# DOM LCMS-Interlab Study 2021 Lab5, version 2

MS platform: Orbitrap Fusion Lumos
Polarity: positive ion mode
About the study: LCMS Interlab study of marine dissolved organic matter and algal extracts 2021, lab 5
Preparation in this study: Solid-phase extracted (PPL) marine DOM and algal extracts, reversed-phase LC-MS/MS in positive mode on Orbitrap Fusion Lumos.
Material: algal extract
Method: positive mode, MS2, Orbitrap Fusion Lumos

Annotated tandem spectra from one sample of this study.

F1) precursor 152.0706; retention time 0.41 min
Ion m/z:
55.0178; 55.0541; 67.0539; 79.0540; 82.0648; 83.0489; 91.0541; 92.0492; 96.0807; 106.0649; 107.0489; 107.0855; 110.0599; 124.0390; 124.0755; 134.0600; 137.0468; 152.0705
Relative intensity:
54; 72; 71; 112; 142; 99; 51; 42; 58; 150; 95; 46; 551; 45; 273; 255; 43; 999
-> The ion is C8H10NO2+. Estimated probability 0.99.

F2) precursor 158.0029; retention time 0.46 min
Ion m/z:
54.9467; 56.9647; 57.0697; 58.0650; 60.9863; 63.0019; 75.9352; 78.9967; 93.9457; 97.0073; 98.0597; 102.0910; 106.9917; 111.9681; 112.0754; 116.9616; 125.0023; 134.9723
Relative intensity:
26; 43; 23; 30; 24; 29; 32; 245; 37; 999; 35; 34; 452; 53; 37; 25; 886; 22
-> No confident match or formula.

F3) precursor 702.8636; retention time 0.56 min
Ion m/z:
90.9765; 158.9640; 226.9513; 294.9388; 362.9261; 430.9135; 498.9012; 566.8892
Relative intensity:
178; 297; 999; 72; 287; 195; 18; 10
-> No annotation.

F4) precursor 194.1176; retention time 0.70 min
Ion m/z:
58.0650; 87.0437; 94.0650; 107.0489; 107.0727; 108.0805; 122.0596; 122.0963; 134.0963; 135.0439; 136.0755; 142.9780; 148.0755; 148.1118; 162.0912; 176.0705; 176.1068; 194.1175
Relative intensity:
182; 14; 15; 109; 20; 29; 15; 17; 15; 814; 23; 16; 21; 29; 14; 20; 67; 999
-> Likely formula C11H16NO2 ([M]+, ion C11H16NO2+). Estimated probability 0.85.
Ranked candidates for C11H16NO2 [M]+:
(4-carboxyphenyl)methyl-trimethylazanium, C[N+](C)(C)Cc1ccc(C(=O)O)cc1: 56%
(3-carboxyphenyl)methyl-trimethylazanium, C[N+](C)(C)Cc1cccc(C(=O)O)c1: 6%
other: 38%

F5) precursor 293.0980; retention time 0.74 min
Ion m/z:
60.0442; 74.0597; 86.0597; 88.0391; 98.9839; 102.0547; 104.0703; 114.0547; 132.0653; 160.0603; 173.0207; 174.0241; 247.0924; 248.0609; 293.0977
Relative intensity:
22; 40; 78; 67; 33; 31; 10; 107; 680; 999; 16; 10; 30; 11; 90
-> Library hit: EDTA; C10H16N2O8; [M+H]+; O=C(O)CN(CCN(CC(=O)O)CC(=O)O)CC(=O)O. (Organic acids and derivatives > Carboxylic acids and derivatives)

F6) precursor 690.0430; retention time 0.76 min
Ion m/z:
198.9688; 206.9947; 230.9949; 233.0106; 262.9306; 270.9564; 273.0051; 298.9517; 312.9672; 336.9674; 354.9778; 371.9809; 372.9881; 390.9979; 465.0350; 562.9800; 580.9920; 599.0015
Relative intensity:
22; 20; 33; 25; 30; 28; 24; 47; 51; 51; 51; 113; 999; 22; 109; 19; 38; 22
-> Not annotated.

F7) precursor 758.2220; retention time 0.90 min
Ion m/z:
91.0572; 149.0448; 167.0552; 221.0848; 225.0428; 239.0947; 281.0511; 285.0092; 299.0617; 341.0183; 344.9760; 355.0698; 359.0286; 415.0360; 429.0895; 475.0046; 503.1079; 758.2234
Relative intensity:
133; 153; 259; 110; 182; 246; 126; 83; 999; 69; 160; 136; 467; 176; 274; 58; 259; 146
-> Unassigned.

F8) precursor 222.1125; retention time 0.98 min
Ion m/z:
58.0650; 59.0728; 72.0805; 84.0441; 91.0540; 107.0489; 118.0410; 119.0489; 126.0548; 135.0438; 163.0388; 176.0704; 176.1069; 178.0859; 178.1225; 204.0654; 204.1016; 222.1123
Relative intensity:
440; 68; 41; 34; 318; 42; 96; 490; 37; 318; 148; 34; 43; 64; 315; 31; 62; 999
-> The ion is C12H16NO3+. Estimated probability 0.99.

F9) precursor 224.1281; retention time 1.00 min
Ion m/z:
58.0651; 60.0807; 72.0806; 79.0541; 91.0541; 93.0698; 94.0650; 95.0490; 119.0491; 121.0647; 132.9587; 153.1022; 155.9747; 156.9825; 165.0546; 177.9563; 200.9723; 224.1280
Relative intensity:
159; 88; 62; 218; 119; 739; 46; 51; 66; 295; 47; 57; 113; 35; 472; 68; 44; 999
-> The ion is C12H18NO3+. Estimated probability 1.00.

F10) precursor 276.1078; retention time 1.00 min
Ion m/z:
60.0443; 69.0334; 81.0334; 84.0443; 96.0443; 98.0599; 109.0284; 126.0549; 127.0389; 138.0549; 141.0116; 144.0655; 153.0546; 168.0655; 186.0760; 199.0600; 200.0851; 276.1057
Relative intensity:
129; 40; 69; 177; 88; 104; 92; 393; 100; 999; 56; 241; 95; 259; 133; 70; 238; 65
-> The ion is C11H18NO7+. Class: Organooxygen compounds. Estimated probability 1.00.

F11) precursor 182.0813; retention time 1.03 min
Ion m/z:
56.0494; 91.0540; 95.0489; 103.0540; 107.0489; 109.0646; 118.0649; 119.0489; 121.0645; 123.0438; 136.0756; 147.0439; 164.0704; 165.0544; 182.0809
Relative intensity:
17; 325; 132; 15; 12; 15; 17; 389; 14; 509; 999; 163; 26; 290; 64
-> [M+H]+ of Tyrosine (C9H11NO3); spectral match. NC(Cc1ccc(O)cc1)C(=O)O. (Organic acids and derivatives / Carboxylic acids and derivatives)

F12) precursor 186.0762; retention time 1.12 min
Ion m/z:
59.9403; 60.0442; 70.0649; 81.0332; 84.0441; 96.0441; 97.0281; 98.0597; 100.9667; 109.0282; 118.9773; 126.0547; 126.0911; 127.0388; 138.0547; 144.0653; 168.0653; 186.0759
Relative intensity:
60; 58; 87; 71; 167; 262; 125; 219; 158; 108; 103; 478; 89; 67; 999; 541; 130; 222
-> The ion is C8H12NO4+. Estimated probability 1.00.

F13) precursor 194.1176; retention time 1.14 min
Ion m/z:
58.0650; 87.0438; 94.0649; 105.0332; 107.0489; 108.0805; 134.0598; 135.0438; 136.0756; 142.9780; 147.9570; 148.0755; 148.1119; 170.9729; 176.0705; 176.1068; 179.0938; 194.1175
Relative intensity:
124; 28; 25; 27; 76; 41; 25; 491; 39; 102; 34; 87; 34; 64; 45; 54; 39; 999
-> The ion is C11H16NO2+. Estimated probability 0.99.
Ranked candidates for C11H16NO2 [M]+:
(4-carboxyphenyl)methyl-trimethylazanium, C[N+](C)(C)Cc1ccc(C(=O)O)cc1: 19%
other: 81%

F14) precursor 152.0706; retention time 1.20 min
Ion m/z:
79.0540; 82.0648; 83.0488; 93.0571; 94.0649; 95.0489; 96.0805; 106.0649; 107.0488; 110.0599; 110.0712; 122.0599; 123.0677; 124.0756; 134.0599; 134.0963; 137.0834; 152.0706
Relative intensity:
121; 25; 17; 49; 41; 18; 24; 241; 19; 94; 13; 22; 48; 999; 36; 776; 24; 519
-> The ion is C8H10NO2+. Class: Pyridines and derivatives. Estimated probability 1.00.

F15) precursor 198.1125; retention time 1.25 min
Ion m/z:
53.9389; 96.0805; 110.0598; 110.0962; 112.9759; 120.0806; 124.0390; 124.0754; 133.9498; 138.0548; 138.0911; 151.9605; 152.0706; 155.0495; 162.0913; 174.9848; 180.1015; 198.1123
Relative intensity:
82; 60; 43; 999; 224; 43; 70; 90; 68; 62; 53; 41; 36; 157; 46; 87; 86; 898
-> The ion is C10H16NO3+. Estimated probability 1.00.

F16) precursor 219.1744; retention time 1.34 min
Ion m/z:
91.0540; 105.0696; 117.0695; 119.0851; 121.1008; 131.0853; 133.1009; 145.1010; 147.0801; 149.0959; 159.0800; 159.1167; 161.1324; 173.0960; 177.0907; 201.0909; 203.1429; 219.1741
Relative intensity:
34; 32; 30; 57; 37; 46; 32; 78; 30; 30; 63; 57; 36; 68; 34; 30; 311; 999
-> The ion is C15H23O+. Estimated probability 1.00.

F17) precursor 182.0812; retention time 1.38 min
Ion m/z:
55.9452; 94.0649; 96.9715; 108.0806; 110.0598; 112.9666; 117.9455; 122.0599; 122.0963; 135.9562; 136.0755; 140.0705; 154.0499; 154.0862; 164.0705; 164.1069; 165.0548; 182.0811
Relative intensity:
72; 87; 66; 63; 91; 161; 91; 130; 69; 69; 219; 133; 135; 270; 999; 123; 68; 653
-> The ion is C9H12NO3+. Estimated probability 1.00.

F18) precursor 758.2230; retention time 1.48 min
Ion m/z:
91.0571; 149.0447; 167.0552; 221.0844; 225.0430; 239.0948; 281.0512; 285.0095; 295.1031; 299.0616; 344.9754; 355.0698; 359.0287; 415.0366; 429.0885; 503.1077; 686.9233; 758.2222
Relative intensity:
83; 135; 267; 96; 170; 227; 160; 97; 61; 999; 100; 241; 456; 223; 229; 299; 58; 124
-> No confident match or formula.

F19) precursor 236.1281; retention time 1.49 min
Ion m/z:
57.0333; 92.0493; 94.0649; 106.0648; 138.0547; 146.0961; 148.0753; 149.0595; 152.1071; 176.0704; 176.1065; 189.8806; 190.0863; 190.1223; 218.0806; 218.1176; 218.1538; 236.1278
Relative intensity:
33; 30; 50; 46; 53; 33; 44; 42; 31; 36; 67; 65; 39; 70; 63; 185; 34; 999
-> Likely formula C13H17NO3 ([M+H]+, ion C13H18NO3+). Estimated probability 0.84.

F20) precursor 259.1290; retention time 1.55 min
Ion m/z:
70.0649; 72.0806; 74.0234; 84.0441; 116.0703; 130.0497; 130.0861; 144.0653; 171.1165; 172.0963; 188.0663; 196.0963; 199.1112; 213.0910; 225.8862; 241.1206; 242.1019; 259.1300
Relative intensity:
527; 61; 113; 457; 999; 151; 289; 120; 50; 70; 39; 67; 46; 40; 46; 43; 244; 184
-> Likely formula C11H18N2O5 ([M+H]+, ion C11H19N2O5+). Class: Carboxylic acids and derivatives. Estimated probability 0.96.

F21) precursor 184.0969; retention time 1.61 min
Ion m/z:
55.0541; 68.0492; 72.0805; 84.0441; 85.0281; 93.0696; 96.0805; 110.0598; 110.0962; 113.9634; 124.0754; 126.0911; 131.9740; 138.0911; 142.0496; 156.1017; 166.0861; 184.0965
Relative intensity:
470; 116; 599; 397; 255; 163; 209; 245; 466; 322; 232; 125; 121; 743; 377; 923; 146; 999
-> The ion is C9H14NO3+. Possibly formed in the source. Estimated probability 1.00.

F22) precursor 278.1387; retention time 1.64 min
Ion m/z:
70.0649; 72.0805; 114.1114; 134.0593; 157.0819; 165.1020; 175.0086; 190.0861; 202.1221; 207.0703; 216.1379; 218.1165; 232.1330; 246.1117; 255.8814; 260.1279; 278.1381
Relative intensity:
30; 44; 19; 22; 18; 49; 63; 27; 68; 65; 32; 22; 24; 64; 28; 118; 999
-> The ion is C15H20NO4+. Estimated probability 0.95.

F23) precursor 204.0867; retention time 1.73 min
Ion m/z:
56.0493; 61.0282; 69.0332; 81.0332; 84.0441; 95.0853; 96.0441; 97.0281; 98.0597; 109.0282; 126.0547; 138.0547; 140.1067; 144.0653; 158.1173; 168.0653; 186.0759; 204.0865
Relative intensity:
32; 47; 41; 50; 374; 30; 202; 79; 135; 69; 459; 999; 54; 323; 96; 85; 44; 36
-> The ion is C8H14NO5+. Class: Organooxygen compounds. Possibly formed in the source. Estimated probability 1.00.

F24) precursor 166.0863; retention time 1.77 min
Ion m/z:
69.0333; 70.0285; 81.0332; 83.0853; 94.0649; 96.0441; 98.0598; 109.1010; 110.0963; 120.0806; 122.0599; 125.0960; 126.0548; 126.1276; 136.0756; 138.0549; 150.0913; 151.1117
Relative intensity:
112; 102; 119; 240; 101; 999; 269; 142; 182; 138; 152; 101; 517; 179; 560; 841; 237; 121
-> The ion is C9H12NO2+. Estimated probability 0.99.

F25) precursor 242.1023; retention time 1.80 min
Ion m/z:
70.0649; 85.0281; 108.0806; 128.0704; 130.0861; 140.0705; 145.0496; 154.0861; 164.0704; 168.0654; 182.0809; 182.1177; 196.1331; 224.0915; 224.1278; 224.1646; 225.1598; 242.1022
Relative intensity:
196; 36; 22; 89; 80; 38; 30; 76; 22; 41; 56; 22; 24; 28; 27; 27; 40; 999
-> The ion is C11H16NO5+. Estimated probability 1.00.

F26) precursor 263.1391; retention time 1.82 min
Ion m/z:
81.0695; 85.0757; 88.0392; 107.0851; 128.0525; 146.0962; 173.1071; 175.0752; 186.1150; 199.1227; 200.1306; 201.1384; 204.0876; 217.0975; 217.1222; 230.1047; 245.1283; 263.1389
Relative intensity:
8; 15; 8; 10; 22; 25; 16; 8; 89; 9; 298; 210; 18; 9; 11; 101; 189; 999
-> The ion is C14H19N2O3+. Estimated probability 0.99.

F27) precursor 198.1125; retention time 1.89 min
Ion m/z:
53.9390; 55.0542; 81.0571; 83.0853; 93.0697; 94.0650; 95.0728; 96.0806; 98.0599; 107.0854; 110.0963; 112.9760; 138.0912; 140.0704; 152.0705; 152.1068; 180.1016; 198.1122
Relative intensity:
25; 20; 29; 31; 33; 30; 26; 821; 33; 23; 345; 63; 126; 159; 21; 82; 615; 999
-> The ion is C10H16NO3+. Estimated probability 1.00.

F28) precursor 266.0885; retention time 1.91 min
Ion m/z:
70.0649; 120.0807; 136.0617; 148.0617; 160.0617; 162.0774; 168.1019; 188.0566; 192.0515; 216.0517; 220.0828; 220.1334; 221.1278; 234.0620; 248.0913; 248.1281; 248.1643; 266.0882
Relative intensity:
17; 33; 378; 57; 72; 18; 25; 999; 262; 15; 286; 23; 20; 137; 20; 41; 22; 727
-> Likely formula C10H11N5O4 ([M+H]+, ion C10H12N5O4+). Class: Carboxylic acids and derivatives. Estimated probability 0.97.
Ranked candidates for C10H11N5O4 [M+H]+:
COC(=O)CC(Nc1ncnc2nc[nH]c12)C(=O)O (in silico): 10%
2-(7H-purin-6-ylamino)pentanedioic acid, O=C(O)CCC(Nc1ncnc2nc[nH]c12)C(=O)O: 4%
other: 86%

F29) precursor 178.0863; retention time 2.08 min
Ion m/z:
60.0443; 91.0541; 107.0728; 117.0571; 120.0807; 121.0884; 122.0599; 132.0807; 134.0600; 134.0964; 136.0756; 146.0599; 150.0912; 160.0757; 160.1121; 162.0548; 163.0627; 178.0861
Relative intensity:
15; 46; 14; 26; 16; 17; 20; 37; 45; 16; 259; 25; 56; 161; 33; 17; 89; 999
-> Likely formula C10H11NO2 ([M+H]+, ion C10H12NO2+). Estimated probability 0.85.
Ranked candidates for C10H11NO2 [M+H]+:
5-Hydroxytryptophol, OCCc1c[nH]c2ccc(O)cc12: 14%
other: 86%
